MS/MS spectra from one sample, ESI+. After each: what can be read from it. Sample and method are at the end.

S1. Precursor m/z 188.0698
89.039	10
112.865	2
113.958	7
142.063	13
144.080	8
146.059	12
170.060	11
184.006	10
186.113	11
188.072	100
Composition C11H10NO2+; not identified further. tR 1.1 min.
Peak formulas, by exact mass: 188.072 = C11H10NO2+ (precursor) | 170.060 = C11H8NO+ | 146.059 = C9H8NO+ | 144.080 = C10H10N+ | 142.063 = C10H8N+ | 89.039 = C7H5+

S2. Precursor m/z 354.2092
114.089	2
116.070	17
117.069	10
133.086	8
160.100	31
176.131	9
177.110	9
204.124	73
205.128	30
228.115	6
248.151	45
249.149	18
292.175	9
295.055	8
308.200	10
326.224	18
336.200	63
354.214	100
Likely formula C15H31NO8 ([M+H]+, ion C15H32NO8+). tR 2.2 min.
Peak formulas, by exact mass: 354.214 = C15H32NO8+ (precursor) | 336.200 = C15H30NO7+ | 292.175 = C13H26NO6+ | 248.151 = C11H22NO5+ | 204.124 = C9H18NO4+ | 177.110 = C8H17O4+ | 133.086 = C6H13O3+ | 117.069 = C9H9+ | 116.070 = C5H10NO2+

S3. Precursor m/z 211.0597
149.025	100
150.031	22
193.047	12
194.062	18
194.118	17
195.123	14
Likely formula C10H10O5 ([M+H]+, ion C10H11O5+). tR 2.6 min.
Peak formulas, by exact mass: 193.047 = C10H9O4+ | 149.025 = C8H5O3+
Ranked candidates for C10H10O5 [M+H]+: O=C(O)c1ccccc1C(=O)OCCO: 18% | 4-[(2-hydroxyethoxy)carbonyl]benzoic acid, O=C(O)c1ccc(C(=O)OCCO)cc1: 11% | something else: 71%

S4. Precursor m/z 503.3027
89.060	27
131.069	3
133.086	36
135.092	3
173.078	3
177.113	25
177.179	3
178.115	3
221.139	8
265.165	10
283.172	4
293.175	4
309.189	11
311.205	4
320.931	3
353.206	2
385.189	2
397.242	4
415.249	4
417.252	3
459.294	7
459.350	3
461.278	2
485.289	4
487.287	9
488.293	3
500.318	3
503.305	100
Composition C22H47O12+; not identified further. Class: Organooxygen compounds. tR 2.8 min.
Peak formulas, by exact mass: 503.305 = C22H47O12+ (precursor) | 485.289 = C22H45O11+ | 417.252 = C21H37O8+ | 415.249 = C18H39O10+ | 397.242 = C18H37O9+ | 311.205 = C14H31O7+ | 309.189 = C14H29O7+ | 283.172 = C12H27O7+ | 265.165 = C12H25O6+ | 221.139 = C10H21O5+ | 177.113 = C8H17O4+ | 133.086 = C6H13O3+ | 131.069 = C6H11O3+ | 89.060 = C4H9O2+

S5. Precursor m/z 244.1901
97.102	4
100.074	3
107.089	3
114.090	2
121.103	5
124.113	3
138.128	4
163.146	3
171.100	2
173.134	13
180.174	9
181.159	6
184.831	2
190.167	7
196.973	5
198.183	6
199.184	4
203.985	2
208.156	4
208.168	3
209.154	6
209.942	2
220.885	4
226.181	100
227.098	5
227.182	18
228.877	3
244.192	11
Likely formula C13H25NO3 ([M+H]+, ion C13H26NO3+). tR 4.1 min.
Peak formulas, by exact mass: 244.192 = C13H26NO3+ (precursor) | 226.181 = C13H24NO2+ | 209.154 = C13H21O2+ | 198.183 = C12H24NO+ | 181.159 = C12H21O+ | 180.174 = C12H22N+ | 173.134 = C13H17+

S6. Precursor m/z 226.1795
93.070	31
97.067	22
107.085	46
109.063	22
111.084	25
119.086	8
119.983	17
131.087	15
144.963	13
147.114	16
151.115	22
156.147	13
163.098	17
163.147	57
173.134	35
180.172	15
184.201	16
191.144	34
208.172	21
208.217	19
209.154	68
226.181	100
Composition C13H24NO2+; not identified further. tR 7.6 min.
Peak formulas, by exact mass: 226.181 = C13H24NO2+ (precursor) | 209.154 = C13H21O2+ | 208.172 = C13H22NO+ | 191.144 = C13H19O+ | 173.134 = C13H17+ | 163.147 = C12H19+ | 131.087 = C10H11+ | 119.086 = C9H11+ | 107.085 = C8H11+ | 93.070 = C7H9+

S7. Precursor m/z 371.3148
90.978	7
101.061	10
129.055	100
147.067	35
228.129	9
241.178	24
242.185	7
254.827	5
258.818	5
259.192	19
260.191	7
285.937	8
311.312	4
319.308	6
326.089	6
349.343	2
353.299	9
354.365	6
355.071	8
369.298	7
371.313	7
Composition C22H43O4+; not identified further. tR 8.4 min.
Peak formulas, by exact mass: 371.313 = C22H43O4+ (precursor) | 259.192 = C14H27O4+ | 241.178 = C14H25O3+ | 147.067 = C6H11O4+ | 129.055 = C6H9O3+ | 101.061 = C5H9O2+

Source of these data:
Organism: Homo sapiens
Mass spectrometer: maXis
Preparation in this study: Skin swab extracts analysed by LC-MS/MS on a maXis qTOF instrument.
Run details: material: skin swab extract
Dataset: skin swabs
